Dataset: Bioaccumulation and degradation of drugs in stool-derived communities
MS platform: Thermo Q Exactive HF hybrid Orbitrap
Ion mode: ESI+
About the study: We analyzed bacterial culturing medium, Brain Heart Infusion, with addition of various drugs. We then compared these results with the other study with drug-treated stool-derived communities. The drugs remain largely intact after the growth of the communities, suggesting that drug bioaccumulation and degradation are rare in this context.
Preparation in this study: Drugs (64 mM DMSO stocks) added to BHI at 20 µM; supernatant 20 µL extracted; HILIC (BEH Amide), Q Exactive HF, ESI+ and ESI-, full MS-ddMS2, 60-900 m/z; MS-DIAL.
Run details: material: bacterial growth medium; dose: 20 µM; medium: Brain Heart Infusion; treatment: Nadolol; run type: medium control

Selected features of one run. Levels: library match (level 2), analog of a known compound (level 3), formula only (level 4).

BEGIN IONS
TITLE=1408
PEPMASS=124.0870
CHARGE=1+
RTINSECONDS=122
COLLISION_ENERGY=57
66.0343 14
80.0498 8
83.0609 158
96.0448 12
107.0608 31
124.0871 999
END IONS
Ion formula C6H10N3+; adduct and structure open.

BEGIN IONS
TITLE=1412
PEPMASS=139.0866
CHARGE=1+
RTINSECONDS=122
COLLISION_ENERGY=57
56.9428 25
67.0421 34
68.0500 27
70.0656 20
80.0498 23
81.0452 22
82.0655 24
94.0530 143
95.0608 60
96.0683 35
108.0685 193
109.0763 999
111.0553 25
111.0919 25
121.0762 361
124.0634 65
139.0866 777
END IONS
Likely formula C7H10N2O ([M+H]+, ion C7H11N2O+).

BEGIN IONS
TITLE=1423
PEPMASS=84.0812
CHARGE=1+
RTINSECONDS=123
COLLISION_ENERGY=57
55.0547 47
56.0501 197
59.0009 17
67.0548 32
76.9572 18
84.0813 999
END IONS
Ion formula C5H10N+; adduct and structure open.
Structure candidates, most likely first: Prolinol, OCC1CCCN1 as [M+H-H2O]+ 14%; piperidin-3-ol, OC1CCCNC1 as [M+H-H2O]+ 10%; Tetrahydropyridine, C1=CNCCC1 as [M+H]+ 5%; something else 71%

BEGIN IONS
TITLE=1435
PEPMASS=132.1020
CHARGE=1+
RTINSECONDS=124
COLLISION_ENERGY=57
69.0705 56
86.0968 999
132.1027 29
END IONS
Likely formula C6H13NO2 ([M+H]+, ion C6H14NO2+).

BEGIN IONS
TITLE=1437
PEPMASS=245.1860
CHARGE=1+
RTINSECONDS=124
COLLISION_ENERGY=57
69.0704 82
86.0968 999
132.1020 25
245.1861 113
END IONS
Ion formula C12H25N2O3+; adduct and structure open. Likely class: Carboxylic acids and derivatives.

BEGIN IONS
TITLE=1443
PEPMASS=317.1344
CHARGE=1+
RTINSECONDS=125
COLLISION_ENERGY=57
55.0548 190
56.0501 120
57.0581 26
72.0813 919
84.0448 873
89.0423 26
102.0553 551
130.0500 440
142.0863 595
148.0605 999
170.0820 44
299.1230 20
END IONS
Likely formula C13H20N2O7 ([M+H]+, ion C13H21N2O7+).
Structure candidates for C13H20N2O7 [M+H]+, most likely first: CC(=O)C(=O)NC(C(=O)NC(CCC(=O)O)C(=O)O)C(C)C (in silico) 12%; something else 88%

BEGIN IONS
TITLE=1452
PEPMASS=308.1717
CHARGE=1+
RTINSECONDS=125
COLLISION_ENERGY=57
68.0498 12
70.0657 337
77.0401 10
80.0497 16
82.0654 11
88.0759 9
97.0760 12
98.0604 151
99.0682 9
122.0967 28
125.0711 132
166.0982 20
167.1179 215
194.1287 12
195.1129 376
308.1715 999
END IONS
Likely formula C14H21N5O3 ([M+H]+, ion C14H22N5O3+).

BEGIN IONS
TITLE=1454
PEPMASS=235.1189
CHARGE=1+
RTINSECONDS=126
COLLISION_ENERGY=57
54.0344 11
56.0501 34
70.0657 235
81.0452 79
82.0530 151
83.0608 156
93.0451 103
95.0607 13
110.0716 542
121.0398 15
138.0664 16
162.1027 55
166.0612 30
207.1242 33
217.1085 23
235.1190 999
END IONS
Level 2: Cyclo(his-pro) | C11H14N4O2 | [M+H]+ | O=C1NC(Cc2cnc[nH]2)C(=O)N2CCCC12

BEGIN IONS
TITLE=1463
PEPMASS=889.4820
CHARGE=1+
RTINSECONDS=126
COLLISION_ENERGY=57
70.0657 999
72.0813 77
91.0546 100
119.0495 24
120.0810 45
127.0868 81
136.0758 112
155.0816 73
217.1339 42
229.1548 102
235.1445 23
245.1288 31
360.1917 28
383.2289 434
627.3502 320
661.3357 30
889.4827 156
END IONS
Likely formula C46H64N8O10 ([M+H]+, ion C46H65N8O10+).

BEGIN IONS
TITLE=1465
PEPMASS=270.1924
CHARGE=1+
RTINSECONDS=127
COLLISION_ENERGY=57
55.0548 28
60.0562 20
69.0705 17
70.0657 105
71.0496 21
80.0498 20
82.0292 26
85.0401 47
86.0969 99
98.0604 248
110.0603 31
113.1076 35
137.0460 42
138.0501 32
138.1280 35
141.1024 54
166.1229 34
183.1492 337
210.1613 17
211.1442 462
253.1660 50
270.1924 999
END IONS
Likely formula C12H23N5O2 ([M+H]+, ion C12H24N5O2+).
Structure candidates for C12H23N5O2 [M+H]+, most likely first: cyclo(L-Leu-Arg), CC(C)CC1NC(=O)C(CCCNC(=N)N)NC1=O 44%; CCC(C)C1NC(=O)C(CCCNC(=N)N)NC1=O (in silico) 7%; something else 49%

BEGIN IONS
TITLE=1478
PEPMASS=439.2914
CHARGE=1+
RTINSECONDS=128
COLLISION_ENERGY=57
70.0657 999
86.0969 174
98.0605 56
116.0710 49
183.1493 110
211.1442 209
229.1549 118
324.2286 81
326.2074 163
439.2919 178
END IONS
Likely formula C22H38N4O5 ([M+H]+, ion C22H39N4O5+).
Structure candidates for C22H38N4O5 [M+H]+, most likely first: CC(C)CC(N)C(=O)N1CCCC1C(=O)N1CCCC1C(=O)NC(CC(C)C)C(=O)O 4%; CCC(C)C(NC(=O)C1CCCN1C(=O)C1CCCN1C(=O)C(N)CC(C)C)C(=O)O (in silico) 4%; CCC(C)C(N)C(=O)N1CCCC1C(=O)N1CCCC1C(=O)NC(C(=O)O)C(C)CC (in silico) 3%; CCC(C)C(N)C(=O)N1CCCC1C(=O)N1CCCC1C(=O)NC(CC(C)C)C(=O)O (in silico) 3%; something else 86%

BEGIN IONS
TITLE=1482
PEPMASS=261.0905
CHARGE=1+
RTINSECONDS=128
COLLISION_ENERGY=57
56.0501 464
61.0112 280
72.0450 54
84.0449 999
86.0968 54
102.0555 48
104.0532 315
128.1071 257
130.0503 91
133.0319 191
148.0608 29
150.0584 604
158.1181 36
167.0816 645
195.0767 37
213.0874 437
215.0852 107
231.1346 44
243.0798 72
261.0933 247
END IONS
Formula C10H16N2O4S, ion [M+H]+. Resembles PyroGlu-Met (CSCCC(NC(=O)C1CCC(=O)N1)C(=O)O) but not peak for peak; possibly an isomer.
